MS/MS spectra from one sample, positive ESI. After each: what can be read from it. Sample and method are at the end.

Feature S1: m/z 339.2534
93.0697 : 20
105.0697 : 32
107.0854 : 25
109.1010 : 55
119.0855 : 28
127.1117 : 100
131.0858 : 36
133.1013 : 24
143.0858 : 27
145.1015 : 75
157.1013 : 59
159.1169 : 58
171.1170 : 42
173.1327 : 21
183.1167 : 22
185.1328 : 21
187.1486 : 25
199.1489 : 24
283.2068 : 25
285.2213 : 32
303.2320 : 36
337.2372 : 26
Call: Ion formula C20H35O4+; adduct and structure open. Class: Prenol lipids. Confidence 1.00. Observed at 9.4 min.
Annotated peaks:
- 303.2320 C20H31O2+ (2 H2O lost)
- 285.2213 C20H29O+ (3 H2O lost)
- 119.0855 C9H11+
- 109.1010 C8H13+
- 107.0854 C8H11+
- 105.0697 C8H9+
- 93.0697 C7H9+

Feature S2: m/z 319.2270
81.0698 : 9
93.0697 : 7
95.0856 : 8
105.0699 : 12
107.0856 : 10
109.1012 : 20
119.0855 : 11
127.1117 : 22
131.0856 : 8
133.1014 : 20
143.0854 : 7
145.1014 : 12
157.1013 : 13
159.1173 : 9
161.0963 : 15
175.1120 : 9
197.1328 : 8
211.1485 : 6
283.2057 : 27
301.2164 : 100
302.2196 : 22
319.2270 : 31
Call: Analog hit: FA 18:2;O3 | [M+H-2H2O]+ | delta +26.0157 | +C2H2. That gives C20H31O3+. The formula is firmer than the structure. Observed at 9.4 min.
Annotated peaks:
- 319.2270 C20H31O3+ (precursor)
- 301.2164 C20H29O2+ (H2O lost)
- 283.2057 C20H27O+ (2 H2O lost)
- 175.1120 C12H15O+
- 161.0963 C11H13O+
- 119.0855 C9H11+
- 109.1012 C8H13+
- 107.0856 C8H11+
- 105.0699 C8H9+
- 95.0856 C7H11+
- 93.0697 C7H9+
- 81.0698 C6H9+

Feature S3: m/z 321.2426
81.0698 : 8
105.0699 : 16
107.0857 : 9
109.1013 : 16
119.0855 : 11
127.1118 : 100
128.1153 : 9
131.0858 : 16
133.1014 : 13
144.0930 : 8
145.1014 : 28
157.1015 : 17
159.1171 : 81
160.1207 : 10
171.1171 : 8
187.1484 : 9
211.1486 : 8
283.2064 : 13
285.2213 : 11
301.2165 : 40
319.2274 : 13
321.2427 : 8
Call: Ion formula C20H33O3+; adduct and structure open. Confidence 1.00. Observed at 9.4 min.
Annotated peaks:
- 321.2427 C20H33O3+ (precursor)
- 285.2213 C20H29O+ (2 H2O lost)
- 119.0855 C9H11+
- 109.1013 C8H13+
- 107.0857 C8H11+
- 105.0699 C8H9+
- 81.0698 C6H9+

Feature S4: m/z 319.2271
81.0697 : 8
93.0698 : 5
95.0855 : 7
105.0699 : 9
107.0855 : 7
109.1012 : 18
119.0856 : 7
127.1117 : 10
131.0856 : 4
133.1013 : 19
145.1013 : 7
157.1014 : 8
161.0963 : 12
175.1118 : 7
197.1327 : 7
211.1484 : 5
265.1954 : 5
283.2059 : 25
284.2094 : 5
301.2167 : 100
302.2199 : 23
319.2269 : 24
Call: Ion formula C20H31O3+; adduct and structure open. Confidence 0.99. Observed at 9.4 min.
Annotated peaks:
- 319.2269 C20H31O3+ (precursor)
- 301.2167 C20H29O2+ (H2O lost)
- 283.2059 C20H27O+ (2 H2O lost)
- 265.1954 C20H25+ (3 H2O lost)
- 175.1118 C12H15O+
- 161.0963 C11H13O+
- 119.0856 C9H11+
- 109.1012 C8H13+
- 107.0855 C8H11+
- 105.0699 C8H9+
- 95.0855 C7H11+
- 93.0698 C7H9+
- 81.0697 C6H9+

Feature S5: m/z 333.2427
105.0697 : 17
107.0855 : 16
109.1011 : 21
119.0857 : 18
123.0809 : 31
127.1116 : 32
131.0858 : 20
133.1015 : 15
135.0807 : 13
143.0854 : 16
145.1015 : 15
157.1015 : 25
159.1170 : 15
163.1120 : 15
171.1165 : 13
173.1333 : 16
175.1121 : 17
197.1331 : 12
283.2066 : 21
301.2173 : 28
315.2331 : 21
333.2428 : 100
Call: Ion formula C21H33O3+; adduct and structure open. Confidence 1.00. Observed at 9.4 min.
Annotated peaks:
- 333.2428 C21H33O3+ (precursor)
- 175.1121 C12H15O+
- 163.1120 C11H15O+
- 135.0807 C9H11O+
- 123.0809 C8H11O+
- 119.0857 C9H11+
- 109.1011 C8H13+
- 107.0855 C8H11+
- 105.0697 C8H9+

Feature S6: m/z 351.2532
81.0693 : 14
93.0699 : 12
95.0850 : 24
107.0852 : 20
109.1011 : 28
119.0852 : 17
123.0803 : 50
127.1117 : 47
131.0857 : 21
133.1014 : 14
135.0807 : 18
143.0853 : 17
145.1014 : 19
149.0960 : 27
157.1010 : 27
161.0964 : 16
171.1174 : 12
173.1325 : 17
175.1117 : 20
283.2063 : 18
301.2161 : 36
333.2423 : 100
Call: Ion formula C21H35O4+; adduct and structure open. Confidence 1.00. Observed at 9.4 min.
Annotated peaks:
- 333.2423 C21H33O3+ (H2O lost)
- 301.2161 C20H29O2+ (CH6O2 lost)
- 283.2063 C20H27O+ (CH8O3 lost)
- 175.1117 C12H15O+
- 161.0964 C11H13O+
- 149.0960 C10H13O+
- 135.0807 C9H11O+
- 123.0803 C8H11O+
- 119.0852 C9H11+
- 109.1011 C8H13+
- 107.0852 C8H11+
- 95.0850 C7H11+
- 93.0699 C7H9+
- 81.0693 C6H9+

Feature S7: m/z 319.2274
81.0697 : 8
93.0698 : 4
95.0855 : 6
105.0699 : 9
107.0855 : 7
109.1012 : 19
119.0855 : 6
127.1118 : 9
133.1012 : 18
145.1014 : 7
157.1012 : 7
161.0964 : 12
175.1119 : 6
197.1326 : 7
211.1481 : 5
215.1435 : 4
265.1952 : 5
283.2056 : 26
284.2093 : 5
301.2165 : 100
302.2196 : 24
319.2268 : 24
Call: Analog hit: Alfaxalone | CC(=O)C1CCC2C3CCC4CC(O)CCC4(C)C3C(=O)CC12C | [M+H]+ | delta -14.0157 | -CH2. Ion C20H31O3+, neutral C20H30O3. The link is tentative. Observed at 9.5 min.
Annotated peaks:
- 319.2268 C20H31O3+ (precursor)
- 301.2165 C20H29O2+ (H2O lost)
- 283.2056 C20H27O+ (2 H2O lost)
- 265.1952 C20H25+ (3 H2O lost)
- 215.1435 C15H19O+
- 119.0855 C9H11+
- 109.1012 C8H13+
- 107.0855 C8H11+
- 105.0699 C8H9+
- 95.0855 C7H11+
- 93.0698 C7H9+
- 81.0697 C6H9+

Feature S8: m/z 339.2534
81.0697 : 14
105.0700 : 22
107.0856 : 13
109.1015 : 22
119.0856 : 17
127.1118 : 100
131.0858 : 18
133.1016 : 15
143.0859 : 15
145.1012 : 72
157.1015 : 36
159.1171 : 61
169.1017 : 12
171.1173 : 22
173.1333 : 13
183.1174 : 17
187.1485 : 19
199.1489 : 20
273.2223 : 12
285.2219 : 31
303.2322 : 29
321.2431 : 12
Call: Ion formula C20H35O4+; adduct and structure open. Class: Prenol lipids. Confidence 1.00. Observed at 9.4 min.
Annotated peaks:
- 321.2431 C20H33O3+ (H2O lost)
- 303.2322 C20H31O2+ (2 H2O lost)
- 285.2219 C20H29O+ (3 H2O lost)
- 119.0856 C9H11+
- 109.1015 C8H13+
- 107.0856 C8H11+
- 105.0700 C8H9+
- 81.0697 C6H9+

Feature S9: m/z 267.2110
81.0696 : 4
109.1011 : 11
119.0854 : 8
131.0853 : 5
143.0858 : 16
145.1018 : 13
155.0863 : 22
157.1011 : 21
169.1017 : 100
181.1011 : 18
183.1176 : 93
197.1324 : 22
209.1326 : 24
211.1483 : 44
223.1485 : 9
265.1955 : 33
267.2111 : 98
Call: Ion formula C20H27+; adduct and structure open. Confidence 1.00. Observed at 9.4 min.
Annotated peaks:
- 267.2111 C20H27+ (precursor)
- 223.1485 C17H19+ (C3H8 lost)
- 209.1326 C16H17+ (C4H10 lost)
- 181.1011 C14H13+ (C6H14 lost)
- 119.0854 C9H11+
- 109.1011 C8H13+
- 81.0696 C6H9+

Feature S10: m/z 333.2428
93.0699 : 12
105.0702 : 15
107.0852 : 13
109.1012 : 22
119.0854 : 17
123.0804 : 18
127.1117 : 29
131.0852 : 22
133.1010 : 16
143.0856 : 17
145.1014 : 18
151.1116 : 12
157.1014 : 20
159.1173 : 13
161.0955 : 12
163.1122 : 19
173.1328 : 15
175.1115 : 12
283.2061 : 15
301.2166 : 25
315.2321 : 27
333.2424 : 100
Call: Ion formula C21H33O3+; adduct and structure open. Confidence 0.99. Observed at 9.4 min.
Annotated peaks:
- 333.2424 C21H33O3+ (precursor)
- 315.2321 C21H31O2+ (H2O lost)
- 301.2166 C20H29O2+ (CH4O lost)
- 283.2061 C20H27O+ (CH6O2 lost)
- 175.1115 C12H15O+
- 163.1122 C11H15O+
- 161.0955 C11H13O+
- 151.1116 C10H15O+
- 123.0804 C8H11O+
- 119.0854 C9H11+
- 109.1012 C8H13+
- 107.0852 C8H11+
- 105.0702 C8H9+
- 93.0699 C7H9+

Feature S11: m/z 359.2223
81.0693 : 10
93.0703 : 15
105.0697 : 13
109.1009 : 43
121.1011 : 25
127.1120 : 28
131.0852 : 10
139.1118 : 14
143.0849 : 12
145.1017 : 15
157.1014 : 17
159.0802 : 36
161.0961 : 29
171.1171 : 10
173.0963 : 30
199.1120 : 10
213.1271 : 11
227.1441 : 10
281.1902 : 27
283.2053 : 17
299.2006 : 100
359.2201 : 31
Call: Ion formula C22H31O4+; adduct and structure open. Confidence 1.00. Observed at 9.4 min.
Annotated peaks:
- 359.2201 C22H31O4+ (precursor)
- 299.2006 C20H27O2+ (C2H4O2 lost)
- 283.2053 C20H27O+ (C2H4O3 lost)
- 281.1902 C20H25O+ (C2H6O3 lost)
- 213.1271 C15H17O+
- 199.1120 C14H15O+
- 173.0963 C12H13O+
- 161.0961 C11H13O+
- 159.0802 C11H11O+
- 139.1118 C9H15O+
- 109.1009 C8H13+
- 105.0697 C8H9+
- 93.0703 C7H9+
- 81.0693 C6H9+

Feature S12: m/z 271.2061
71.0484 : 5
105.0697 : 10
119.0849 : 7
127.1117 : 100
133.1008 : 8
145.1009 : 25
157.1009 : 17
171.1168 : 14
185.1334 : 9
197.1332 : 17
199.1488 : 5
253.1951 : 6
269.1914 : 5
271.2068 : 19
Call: Ion formula C19H27O+; adduct and structure open. Confidence 0.98. Observed at 9.4 min.
Annotated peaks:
- 271.2068 C19H27O+ (precursor)
- 253.1951 C19H25+ (H2O lost)
- 119.0849 C9H11+
- 105.0697 C8H9+
- 71.0484 C4H7O+

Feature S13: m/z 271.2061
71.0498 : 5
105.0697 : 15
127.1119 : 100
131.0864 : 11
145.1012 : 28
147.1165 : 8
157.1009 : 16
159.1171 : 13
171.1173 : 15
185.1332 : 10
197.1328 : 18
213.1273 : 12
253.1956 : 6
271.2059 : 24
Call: Ion formula C19H27O+; adduct and structure open. Confidence 0.98. Observed at 9.4 min.
Annotated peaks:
- 271.2059 C19H27O+ (precursor)
- 253.1956 C19H25+ (H2O lost)
- 213.1273 C15H17O+ (C4H10 lost)
- 105.0697 C8H9+
- 71.0498 C4H7O+

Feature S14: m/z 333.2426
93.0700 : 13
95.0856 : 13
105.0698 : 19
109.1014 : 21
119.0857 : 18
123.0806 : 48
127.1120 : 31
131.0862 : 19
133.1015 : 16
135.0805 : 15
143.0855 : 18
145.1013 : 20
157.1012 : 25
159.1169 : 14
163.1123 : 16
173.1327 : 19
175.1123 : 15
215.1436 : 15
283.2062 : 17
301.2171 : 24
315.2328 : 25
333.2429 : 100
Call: Ion formula C21H33O3+; adduct and structure open. Confidence 0.99. Observed at 9.4 min.
Annotated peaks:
- 333.2429 C21H33O3+ (precursor)
- 283.2062 C20H27O+ (CH6O2 lost)
- 135.0805 C9H11O+
- 123.0806 C8H11O+
- 119.0857 C9H11+
- 109.1014 C8H13+
- 105.0698 C8H9+
- 95.0856 C7H11+
- 93.0700 C7H9+

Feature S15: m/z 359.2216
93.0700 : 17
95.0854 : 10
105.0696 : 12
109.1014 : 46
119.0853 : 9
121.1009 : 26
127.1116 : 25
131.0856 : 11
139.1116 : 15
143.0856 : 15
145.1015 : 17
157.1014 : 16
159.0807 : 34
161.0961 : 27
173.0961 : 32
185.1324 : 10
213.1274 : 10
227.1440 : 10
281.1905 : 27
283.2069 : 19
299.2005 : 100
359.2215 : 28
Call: Ion formula C22H31O4+; adduct and structure open. Confidence 1.00. Observed at 9.4 min.
Annotated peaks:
- 359.2215 C22H31O4+ (precursor)
- 299.2005 C20H27O2+ (C2H4O2 lost)
- 281.1905 C20H25O+ (C2H6O3 lost)
- 213.1274 C15H17O+
- 173.0961 C12H13O+
- 161.0961 C11H13O+
- 159.0807 C11H11O+
- 139.1116 C9H15O+
- 119.0853 C9H11+
- 109.1014 C8H13+
- 105.0696 C8H9+
- 95.0854 C7H11+
- 93.0700 C7H9+

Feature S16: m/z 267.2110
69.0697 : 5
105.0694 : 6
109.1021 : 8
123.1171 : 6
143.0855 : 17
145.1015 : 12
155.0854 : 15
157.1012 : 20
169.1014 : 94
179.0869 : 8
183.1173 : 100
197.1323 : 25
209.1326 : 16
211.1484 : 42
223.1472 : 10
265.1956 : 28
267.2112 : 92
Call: Ion formula C20H27+; adduct and structure open. Confidence 1.00. Observed at 9.3 min.
Annotated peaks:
- 267.2112 C20H27+ (precursor)
- 223.1472 C17H19+ (C3H8 lost)
- 209.1326 C16H17+ (C4H10 lost)
- 155.0854 C12H11+
- 123.1171 C9H15+
- 105.0694 C8H9+
- 69.0697 C5H9+

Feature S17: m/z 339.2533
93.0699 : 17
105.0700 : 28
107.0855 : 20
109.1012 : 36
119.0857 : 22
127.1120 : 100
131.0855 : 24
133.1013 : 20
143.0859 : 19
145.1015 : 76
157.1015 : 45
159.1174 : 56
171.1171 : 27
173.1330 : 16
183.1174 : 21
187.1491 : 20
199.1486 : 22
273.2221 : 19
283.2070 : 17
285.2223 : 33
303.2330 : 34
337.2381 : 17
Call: Ion formula C20H35O4+; adduct and structure open. Class: Prenol lipids. Confidence 1.00. Observed at 9.4 min.
Annotated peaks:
- 119.0857 C9H11+
- 109.1012 C8H13+
- 107.0855 C8H11+
- 105.0700 C8H9+
- 93.0699 C7H9+

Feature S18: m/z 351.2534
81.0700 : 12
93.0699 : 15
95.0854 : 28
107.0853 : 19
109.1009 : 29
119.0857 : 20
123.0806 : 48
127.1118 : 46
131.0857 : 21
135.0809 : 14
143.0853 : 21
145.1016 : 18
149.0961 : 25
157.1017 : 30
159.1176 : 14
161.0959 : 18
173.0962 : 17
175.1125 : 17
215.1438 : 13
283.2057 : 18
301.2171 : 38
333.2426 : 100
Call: Ion formula C21H35O4+; adduct and structure open. Confidence 1.00. Observed at 9.4 min.
Annotated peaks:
- 333.2426 C21H33O3+ (H2O lost)
- 283.2057 C20H27O+ (CH8O3 lost)
- 173.0962 C12H13O+
- 161.0959 C11H13O+
- 149.0961 C10H13O+
- 135.0809 C9H11O+
- 123.0806 C8H11O+
- 119.0857 C9H11+
- 109.1009 C8H13+
- 107.0853 C8H11+
- 95.0854 C7H11+
- 93.0699 C7H9+
- 81.0700 C6H9+

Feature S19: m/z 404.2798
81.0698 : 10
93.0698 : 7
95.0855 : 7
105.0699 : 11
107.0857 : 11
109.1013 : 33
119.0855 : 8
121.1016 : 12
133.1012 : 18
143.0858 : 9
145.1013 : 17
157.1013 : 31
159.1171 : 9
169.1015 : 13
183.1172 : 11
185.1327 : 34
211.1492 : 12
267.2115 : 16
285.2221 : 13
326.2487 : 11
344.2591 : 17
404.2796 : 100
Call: Likely formula C24H37NO4 ([M+H]+, ion C24H38NO4+). Confidence 0.76. Observed at 9.3 min.
Annotated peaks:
- 404.2796 C24H38NO4+ (precursor)
- 344.2591 C22H34NO2+ (C2H4O2 lost)
- 119.0855 C9H11+
- 109.1013 C8H13+
- 107.0857 C8H11+
- 105.0699 C8H9+
- 95.0855 C7H11+
- 93.0698 C7H9+
- 81.0698 C6H9+

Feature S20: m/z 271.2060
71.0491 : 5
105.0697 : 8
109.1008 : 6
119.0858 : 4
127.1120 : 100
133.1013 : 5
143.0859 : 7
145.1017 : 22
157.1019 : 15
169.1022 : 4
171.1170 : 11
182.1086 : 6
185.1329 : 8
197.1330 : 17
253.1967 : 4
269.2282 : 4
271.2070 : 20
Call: Ion formula C19H27O+; adduct and structure open. Confidence 0.98. Observed at 9.4 min.
Annotated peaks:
- 271.2070 C19H27O+ (precursor)
- 119.0858 C9H11+
- 109.1008 C8H13+
- 105.0697 C8H9+
- 71.0491 C4H7O+

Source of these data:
Species: Dictyota pinnatifida
Acquired on: impact II
Preparation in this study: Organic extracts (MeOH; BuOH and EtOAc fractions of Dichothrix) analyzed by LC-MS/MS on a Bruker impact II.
Title: Sea Urchin Feeding studies
Tags: cyanobacteria, algae, sea urchin, molassamide, dictyol B
